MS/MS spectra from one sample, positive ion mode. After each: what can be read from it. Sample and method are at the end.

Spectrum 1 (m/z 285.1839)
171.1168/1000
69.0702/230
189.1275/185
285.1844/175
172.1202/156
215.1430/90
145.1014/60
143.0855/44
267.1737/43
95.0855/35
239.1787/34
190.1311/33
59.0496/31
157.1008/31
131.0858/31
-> The ion is C19H25O2+. Estimated probability 0.99. Elutes at 222 s.
Annotated peaks: 69.0702 = C5H9+ | 143.0855 = C11H11+ | 145.1014 = C11H13+ | 171.1168 = C13H15+ | 189.1275 = C13H17O+ loss of C6H8O | 215.1430 = C15H19O+ loss of C4H6O | 267.1737 = C19H23O+ loss of H2O | 285.1844 = C19H25O2+ precursor

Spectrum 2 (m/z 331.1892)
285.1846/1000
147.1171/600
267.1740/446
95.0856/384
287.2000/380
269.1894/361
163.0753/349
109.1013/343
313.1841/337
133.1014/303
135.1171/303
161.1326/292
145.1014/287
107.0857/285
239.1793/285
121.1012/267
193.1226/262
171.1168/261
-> The ion is C20H27O4+. Estimated probability 0.97. Elutes at 226 s.
Annotated peaks: 95.0856 = C7H11+ | 107.0857 = C8H11+ | 109.1013 = C8H13+ | 121.1012 = C9H13+ | 133.1014 = C10H13+ | 135.1171 = C10H15+ | 145.1014 = C11H13+ | 147.1171 = C11H15+ | 161.1326 = C12H17+ | 163.0753 = C10H11O2+ | 171.1168 = C13H15+ | 193.1226 = C12H17O2+ | 239.1793 = C18H23+ loss of C2H4O4 | 267.1740 = C19H23O+ loss of CH2O2 + H2O | 269.1894 = C19H25O+ loss of CH2O3 | 285.1846 = C19H25O2+ loss of CH2O2 | 287.2000 = C19H27O2+ loss of CO2
Possible structures for C20H26O4 [M+H]+ (probability): C=C1CCC2C(C)(C(=O)O)CCCC2(C)C1C=C1OC(=O)C=C1C 0.06 | 15-Deoxypulic acid, C=C1CCC(C)C(C)(CCC2=CCOC2=O)CC=CC=C1C(=O)O 0.05 | C=C1CCC(C)C(C)(CCC2=CC(=O)OC2)CC=CC=C1C(=O)O 0.03 | not listed 0.86

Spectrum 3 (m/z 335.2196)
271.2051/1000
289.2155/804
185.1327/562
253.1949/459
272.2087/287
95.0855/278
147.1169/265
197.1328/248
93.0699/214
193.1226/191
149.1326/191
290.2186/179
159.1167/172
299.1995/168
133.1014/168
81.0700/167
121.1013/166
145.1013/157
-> Ion C20H31O4+, likely [M+H]+ of C20H30O4; structure open. Estimated probability 0.95. Elutes at 226 s.
Annotated peaks: 81.0700 = C6H9+ | 93.0699 = C7H9+ | 95.0855 = C7H11+ | 121.1013 = C9H13+ | 133.1014 = C10H13+ | 145.1013 = C11H13+ | 147.1169 = C11H15+ | 149.1326 = C11H17+ | 159.1167 = C12H15+ | 185.1327 = C14H17+ | 193.1226 = C12H17O2+ | 253.1949 = C19H25+ loss of CH6O4 | 271.2051 = C19H27O+ loss of CH2O2 + H2O | 289.2155 = C19H29O2+ loss of CH2O2 | 299.1995 = C20H27O2+ loss of 2 H2O
Possible structures for C20H30O4 [M+H]+ (probability): Agathic acid, C=C1CCC2C(C)(C(=O)O)CCCC2(C)C1CCC(C)=CC(=O)O 0.17 | C=CC1(C)CC(O)C2(CCC3C(C)(C(=O)O)CCCC3(C)C2=O)C1 0.11 | CC1(C(=O)O)CCCC2(C)C3CCC4CC3(CCC12)CC4C(=O)O 0.07 | not listed 0.65

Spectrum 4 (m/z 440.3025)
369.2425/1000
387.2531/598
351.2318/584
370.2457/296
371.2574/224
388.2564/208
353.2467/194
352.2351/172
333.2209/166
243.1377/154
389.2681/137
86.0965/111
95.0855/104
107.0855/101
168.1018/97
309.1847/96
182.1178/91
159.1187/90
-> Ion C24H42NO6+, likely [M+NH4]+ of C24H38O6; structure open. Likely class: Steroids and steroid derivatives. Estimated probability 0.99. Elutes at 227 s.
Annotated peaks: 95.0855 = C7H11+ | 107.0855 = C8H11+ | 168.1018 = C9H14NO2+ | 182.1178 = C10H16NO2+ | 309.1847 = C21H25O2+ | 351.2318 = C24H31O2+ loss of H11NO4 | 369.2425 = C24H33O3+ loss of H9NO3 | 387.2531 = C24H35O4+ loss of 2 H2O + NH3
Possible structures for C24H38O6 [M+NH4]+ (probability): CC(CCC(=O)O)C1CCC2C3C(=O)C(O)C4CC(O)CCC4(C)C3CC(O)C12C 0.08 | CC(CCC(=O)O)C1CCC2C3C(O)CC4CC(O)CCC4(C)C3C(O)C(=O)C12C 0.05 | not listed 0.87

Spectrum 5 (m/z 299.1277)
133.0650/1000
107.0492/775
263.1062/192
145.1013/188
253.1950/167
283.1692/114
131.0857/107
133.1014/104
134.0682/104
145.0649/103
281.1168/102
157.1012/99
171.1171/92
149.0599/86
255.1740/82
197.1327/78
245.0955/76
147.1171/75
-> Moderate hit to Enterolactone, O=C1OCC(Cc2cccc(O)c2)C1Cc1cccc(O)c1; C18H18O4 as [M+H]+. The formula is firmer than the structure. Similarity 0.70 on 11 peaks. Elutes at 227 s.
Annotated peaks: 107.0492 = C7H7O+ | 133.0650 = C9H9O+ | 145.0649 = C10H9O+ | 149.0599 = C9H9O2+ | 245.0955 = C18H13O+ loss of 3 H2O | 263.1062 = C18H15O2+ loss of 2 H2O | 281.1168 = C18H17O3+ loss of H2O

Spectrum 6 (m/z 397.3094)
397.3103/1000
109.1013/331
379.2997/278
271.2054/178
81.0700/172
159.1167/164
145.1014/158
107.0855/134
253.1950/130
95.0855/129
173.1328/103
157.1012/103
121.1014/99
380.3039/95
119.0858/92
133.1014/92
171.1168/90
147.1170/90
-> The ion is C27H41O2+. Likely class: Steroids and steroid derivatives. Estimated probability 1.00. Elutes at 229 s.
Annotated peaks: 81.0700 = C6H9+ | 95.0855 = C7H11+ | 107.0855 = C8H11+ | 109.1013 = C8H13+ | 119.0858 = C9H11+ | 121.1014 = C9H13+ | 133.1014 = C10H13+ | 145.1014 = C11H13+ | 147.1170 = C11H15+ | 157.1012 = C12H13+ | 159.1167 = C12H15+ | 171.1168 = C13H15+ | 173.1328 = C13H17+ | 253.1950 = C19H25+ | 271.2054 = C19H27O+ | 379.2997 = C27H39O+ loss of H2O | 397.3103 = C27H41O2+ precursor

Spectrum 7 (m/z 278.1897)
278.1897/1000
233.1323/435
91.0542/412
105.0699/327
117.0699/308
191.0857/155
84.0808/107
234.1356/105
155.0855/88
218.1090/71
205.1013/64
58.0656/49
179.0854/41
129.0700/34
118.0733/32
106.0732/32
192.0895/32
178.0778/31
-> Neutral formula C20H23N ([M+H]+); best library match Amitriptyline, SMILES CN(C)CCC=C1c2ccccc2CCc2ccccc21. Elutes at 229 s.
Annotated peaks: 58.0656 = C3H8N+ dimethyliminium | 84.0808 = C5H10N+ | 91.0542 = C7H7+ benzyl/tropylium | 105.0699 = C8H9+ | 117.0699 = C9H9+ | 129.0700 = C10H9+ | 155.0855 = C12H11+ | 179.0854 = C14H11+ loss of C6H13N | 191.0857 = C15H11+ loss of C5H13N | 205.1013 = C16H13+ loss of C4H11N | 218.1090 = C17H14+• | 233.1323 = C18H17+ loss of C2H7N | 278.1897 = C20H24N+ precursor

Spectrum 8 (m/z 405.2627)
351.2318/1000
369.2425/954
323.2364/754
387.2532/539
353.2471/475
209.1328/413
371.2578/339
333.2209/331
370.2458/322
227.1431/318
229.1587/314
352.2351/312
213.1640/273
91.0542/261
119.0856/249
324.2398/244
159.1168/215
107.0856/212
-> The ion is C24H37O5+. Estimated probability 1.00. Elutes at 231 s.
Annotated peaks: 91.0542 = C7H7+ | 107.0856 = C8H11+ | 119.0856 = C9H11+ | 159.1168 = C12H15+ | 209.1328 = C16H17+ | 213.1640 = C16H21+ | 227.1431 = C16H19O+ | 229.1587 = C16H21O+ | 323.2364 = C23H31O+ loss of CH6O4 | 333.2209 = C24H29O+ loss of H8O4 | 351.2318 = C24H31O2+ loss of 3 H2O | 369.2425 = C24H33O3+ loss of 2 H2O | 387.2532 = C24H35O4+ loss of H2O

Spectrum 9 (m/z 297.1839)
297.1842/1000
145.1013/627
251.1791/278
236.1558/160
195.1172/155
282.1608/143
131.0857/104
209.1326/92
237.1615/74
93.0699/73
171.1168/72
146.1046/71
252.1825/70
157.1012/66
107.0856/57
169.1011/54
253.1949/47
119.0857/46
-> The ion is C20H25O2+. Likely class: Prenol lipids. Estimated probability 1.00. Elutes at 231 s.
Annotated peaks: 93.0699 = C7H9+ | 107.0856 = C8H11+ | 119.0857 = C9H11+ | 131.0857 = C10H11+ | 145.1013 = C11H13+ | 157.1012 = C12H13+ | 169.1011 = C13H13+ | 171.1168 = C13H15+ | 195.1172 = C15H15+ | 209.1326 = C16H17+ loss of C4H8O2 | 236.1558 = C18H20+• | 251.1791 = C19H23+ loss of CH2O2 | 253.1949 = C19H25+ loss of CO2 | 282.1608 = C19H22O2+• | 297.1842 = C20H25O2+ precursor

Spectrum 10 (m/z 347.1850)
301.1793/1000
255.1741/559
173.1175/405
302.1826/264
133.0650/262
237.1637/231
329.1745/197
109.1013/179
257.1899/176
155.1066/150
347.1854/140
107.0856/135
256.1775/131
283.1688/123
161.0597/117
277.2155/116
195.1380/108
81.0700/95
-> The ion is C20H27O5+. Estimated probability 1.00. Elutes at 232 s.
Annotated peaks: 81.0700 = C6H9+ | 107.0856 = C8H11+ | 109.1013 = C8H13+ | 133.0650 = C9H9O+ | 155.1066 = C9H15O2+ | 161.0597 = C10H9O2+ | 173.1175 = C9H17O3+ | 195.1380 = C12H19O2+ | 237.1637 = C18H21+ | 255.1741 = C18H23O+ loss of C2H4O4 | 257.1899 = C18H25O+ loss of C2H2O4 | 283.1688 = C19H23O2+ loss of CH2O2 + H2O | 301.1793 = C19H25O3+ loss of CH2O2 | 329.1745 = C20H25O4+ loss of H2O | 347.1854 = C20H27O5+ precursor

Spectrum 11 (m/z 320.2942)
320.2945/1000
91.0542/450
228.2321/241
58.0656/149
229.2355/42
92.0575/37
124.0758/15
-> Ion C21H38NO+, likely [M]+ of C21H38NO; structure open. Likely class: Benzene and substituted derivatives. Estimated probability 0.95. Elutes at 232 s.
Annotated peaks: 58.0656 = C3H8N+ | 91.0542 = C7H7+ | 228.2321 = C14H30NO+ loss of C7H8 | 320.2945 = C21H38NO+ precursor
Possible structures for C21H38NO [M]+ (probability): benzyl-(12-hydroxydodecyl)-dimethylazanium, C[N+](C)(CCCCCCCCCCCCO)Cc1ccccc1 0.48 | benzyl-(2-hydroxydodecyl)-dimethylazanium, CCCCCCCCCCC(O)C[N+](C)(C)Cc1ccccc1 0.12 | benzyl-(11-hydroxydodecyl)-dimethylazanium, CC(O)CCCCCCCCCC[N+](C)(C)Cc1ccccc1 0.10 | not listed 0.30

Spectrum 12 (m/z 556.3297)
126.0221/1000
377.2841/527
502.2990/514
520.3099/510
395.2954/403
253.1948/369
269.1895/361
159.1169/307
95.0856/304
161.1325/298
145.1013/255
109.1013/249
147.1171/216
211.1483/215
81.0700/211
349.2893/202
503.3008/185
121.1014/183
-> Ion C29H50NO7S+, likely [M+H]+ of C29H49NO7S; structure open. Likely class: Steroids and steroid derivatives. Estimated probability 0.85. Elutes at 232 s.
Annotated peaks: 81.0700 = C6H9+ | 95.0856 = C7H11+ | 109.1013 = C8H13+ | 121.1014 = C9H13+ | 126.0221 = C2H8NO3S+ | 145.1013 = C11H13+ | 147.1171 = C11H15+ | 159.1169 = C12H15+ | 161.1325 = C12H17+ | 211.1483 = C16H19+ | 253.1948 = C19H25+ | 269.1895 = C19H25O+ | 349.2893 = C26H37+ | 377.2841 = C27H37O+ | 502.2990 = C29H44NO4S+ loss of 3 H2O | 520.3099 = C29H46NO5S+ loss of 2 H2O

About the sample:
Species: Mus musculus
MS platform: Q Exactive
Sample metadata: genotype: Ldlr knockout; treatment: air (control); time: age 14.5 weeks; material: feces; health: healthy; medium: high-fat diet; method: RPLC positive mode Q Exactive
Data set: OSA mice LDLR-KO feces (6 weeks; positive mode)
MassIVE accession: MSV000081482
